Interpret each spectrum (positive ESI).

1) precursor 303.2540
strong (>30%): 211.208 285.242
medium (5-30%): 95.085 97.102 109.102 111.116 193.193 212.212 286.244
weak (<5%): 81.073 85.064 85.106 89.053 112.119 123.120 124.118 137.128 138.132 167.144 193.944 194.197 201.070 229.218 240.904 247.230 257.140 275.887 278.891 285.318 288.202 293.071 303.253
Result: Tentative: MG 14:0 (C17H34O4, [M+H]+). Compound class: monoacylglycerol. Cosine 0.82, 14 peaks. tR 385 s.
Peak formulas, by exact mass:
- m/z 95.085 C7H11+
- m/z 97.102 C7H13+
- m/z 109.102 C8H13+
- m/z 111.116 C8H15+
- m/z 211.208 C14H27O+ (C3H8O3 lost)
- m/z 229.218 C14H29O2+ (C3H6O2 lost)
- m/z 285.242 C17H33O3+ (H2O lost)
- m/z 303.253 precursor

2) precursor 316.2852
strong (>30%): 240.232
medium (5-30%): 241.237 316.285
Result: Ion C18H38NO3+, likely [M+H]+ of C18H37NO3; structure open. Likely class: Fatty Acyls. Confidence 0.99. tR 349 s.
Peak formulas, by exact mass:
- m/z 240.232 C15H30NO+ (C3H8O2 lost)
- m/z 316.285 precursor

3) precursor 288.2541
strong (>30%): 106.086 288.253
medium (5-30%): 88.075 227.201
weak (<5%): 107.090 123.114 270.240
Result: Lauryl diethanolamide, CCCCCCCCCCCC(=O)N(CCO)CCO or a close isomer (C16H33NO3, [M+H]+). Likely class: Fatty Acyls. Confidence 0.98. tR 315 s.
Peak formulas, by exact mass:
- m/z 88.075 C4H10NO+
- m/z 106.086 C4H12NO2+
- m/z 227.201 C14H27O2+ (C2H7NO lost)
- m/z 270.240 C16H32NO2+ (H2O lost)
- m/z 288.253 precursor
Structure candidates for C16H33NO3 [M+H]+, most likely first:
- Lauryl diethanolamide, CCCCCCCCCCCC(=O)N(CCO)CCO 0.16
- other 0.84

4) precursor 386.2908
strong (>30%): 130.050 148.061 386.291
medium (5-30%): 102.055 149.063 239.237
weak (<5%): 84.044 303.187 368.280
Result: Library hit: C(=O)(O)C(CCC(=O)O)NC(=O)CCCCCCCCCCCCCCC; C21H39NO5; [M+H]+. Chain isomers are possible. tR 388 s.
Peak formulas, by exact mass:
- m/z 84.044 C4H6NO+
- m/z 102.055 C4H8NO2+
- m/z 130.050 C5H8NO3+
- m/z 148.061 C5H10NO4+
- m/z 239.237 C16H31O+
- m/z 386.291 precursor

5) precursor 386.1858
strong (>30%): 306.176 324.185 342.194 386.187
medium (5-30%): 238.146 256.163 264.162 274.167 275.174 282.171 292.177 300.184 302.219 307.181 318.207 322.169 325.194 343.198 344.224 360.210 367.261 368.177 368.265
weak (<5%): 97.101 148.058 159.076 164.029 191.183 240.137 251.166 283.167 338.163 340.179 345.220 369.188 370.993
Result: Best formula C21H24FN3O3 as [M+H]+; not identified further. tR 312 s.
Peak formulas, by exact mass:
- m/z 264.162 C15H22NO3+
- m/z 275.174 C16H23N2O2+
- m/z 325.194 C20H25N2O2+ (CFNO lost)
- m/z 342.194 C20H25FN3O+ (CO2 lost)
- m/z 368.177 C21H23FN3O2+ (H2O lost)
- m/z 386.187 precursor

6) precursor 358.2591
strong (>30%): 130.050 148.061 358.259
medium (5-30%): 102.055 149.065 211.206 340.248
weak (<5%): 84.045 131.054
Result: C19H35NO5, [M+H]+, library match (level 2). SMILES CCCCCCCCCCCCCC(=O)NC(CCC(=O)O)C(=O)O Chain isomers are possible. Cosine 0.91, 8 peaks. tR 350 s.
Peak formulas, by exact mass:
- m/z 84.045 C4H6NO+
- m/z 102.055 C4H8NO2+
- m/z 130.050 C5H8NO3+
- m/z 148.061 C5H10NO4+
- m/z 211.206 C14H27O+
- m/z 340.248 C19H34NO4+ (H2O lost)
- m/z 358.259 precursor

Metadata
Organism: Homo sapiens
Acquired on: maXis
Material: facial skin swab
Extract: ethanol-water 1:1
Method: C18 reverse phase, ESI positive, maXis
Clinical group: healthy
Study: Shiseido skin samples
Tags: skin, beauty products
